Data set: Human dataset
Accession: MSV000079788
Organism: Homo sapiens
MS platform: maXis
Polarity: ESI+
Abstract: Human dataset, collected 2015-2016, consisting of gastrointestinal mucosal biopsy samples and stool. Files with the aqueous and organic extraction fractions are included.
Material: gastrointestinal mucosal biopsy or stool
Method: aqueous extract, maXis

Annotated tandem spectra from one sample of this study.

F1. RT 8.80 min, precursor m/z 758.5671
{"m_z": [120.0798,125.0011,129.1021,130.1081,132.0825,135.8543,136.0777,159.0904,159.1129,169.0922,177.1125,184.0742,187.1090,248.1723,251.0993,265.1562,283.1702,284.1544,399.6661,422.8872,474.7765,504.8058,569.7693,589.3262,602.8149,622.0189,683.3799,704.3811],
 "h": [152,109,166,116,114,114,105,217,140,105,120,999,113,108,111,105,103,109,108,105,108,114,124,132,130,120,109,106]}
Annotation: Fragment formulas: 283.1702 C19H23O2+, 120.0798 C8H10N+. Fragments are those of a phosphatidylcholine. Mass fits PC 34:2, C42H80NO8P, as [M+H]+.

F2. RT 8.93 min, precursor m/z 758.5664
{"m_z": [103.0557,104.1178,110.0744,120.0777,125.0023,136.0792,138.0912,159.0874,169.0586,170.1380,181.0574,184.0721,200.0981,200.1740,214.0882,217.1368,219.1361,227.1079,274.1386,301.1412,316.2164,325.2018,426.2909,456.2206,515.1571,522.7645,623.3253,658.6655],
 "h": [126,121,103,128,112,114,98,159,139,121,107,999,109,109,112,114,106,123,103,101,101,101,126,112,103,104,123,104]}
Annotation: Fragment formulas: 227.1079 C15H15O2+, 184.0721 C5H15NO4P+. [M+H]+ of PC 34:2, C42H80NO8P (rule-based lipid annotation).

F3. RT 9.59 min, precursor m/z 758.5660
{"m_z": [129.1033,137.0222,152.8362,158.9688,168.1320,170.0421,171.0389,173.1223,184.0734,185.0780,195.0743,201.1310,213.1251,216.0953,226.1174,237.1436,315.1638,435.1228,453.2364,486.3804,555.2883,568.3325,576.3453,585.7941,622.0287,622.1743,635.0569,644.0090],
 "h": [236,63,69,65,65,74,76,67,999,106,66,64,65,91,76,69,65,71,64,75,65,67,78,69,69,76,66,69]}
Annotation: Main product ions: 184.0734 C5H15NO4P+, 158.9688 CH4O7P+. Lipid: PC 34:2 (C42H80NO8P, [M+H]+).

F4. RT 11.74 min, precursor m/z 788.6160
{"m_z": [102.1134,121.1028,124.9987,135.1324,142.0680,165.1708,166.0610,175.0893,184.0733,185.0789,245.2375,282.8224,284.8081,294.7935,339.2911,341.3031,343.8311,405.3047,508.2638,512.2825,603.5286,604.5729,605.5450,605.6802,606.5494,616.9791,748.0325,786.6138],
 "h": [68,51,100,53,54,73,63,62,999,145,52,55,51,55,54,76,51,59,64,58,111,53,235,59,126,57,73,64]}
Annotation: Assigned ions: 603.5286 C39H71O4+, 184.0733 C5H15NO4P+, 124.9987 C2H6O4P+. Fragments are those of a phosphatidylcholine. Mass fits PC 36:1, C44H86NO8P, as [M+H]+.

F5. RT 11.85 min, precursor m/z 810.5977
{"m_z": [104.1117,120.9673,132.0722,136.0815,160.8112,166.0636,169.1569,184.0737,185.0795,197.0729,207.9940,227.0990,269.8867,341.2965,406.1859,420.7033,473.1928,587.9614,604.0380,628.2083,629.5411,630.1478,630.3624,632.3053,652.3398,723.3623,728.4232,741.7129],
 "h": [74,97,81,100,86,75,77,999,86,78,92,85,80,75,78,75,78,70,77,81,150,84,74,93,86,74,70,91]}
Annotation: Fragments: 169.1569 C11H21O+, 120.9673 C2H2O4P+. phosphatidylcholine; PC 38:4; C46H84NO8P; [M+H]+.

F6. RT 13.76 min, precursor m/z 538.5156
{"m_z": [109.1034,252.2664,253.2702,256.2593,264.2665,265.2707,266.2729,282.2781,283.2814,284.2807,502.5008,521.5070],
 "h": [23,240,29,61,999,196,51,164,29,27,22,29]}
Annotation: Fragments are those of a ceramide. Mass fits Cer 18:1;O2/16:0, C34H67NO3, as [M+H]+. Double-bond positions are not determined.
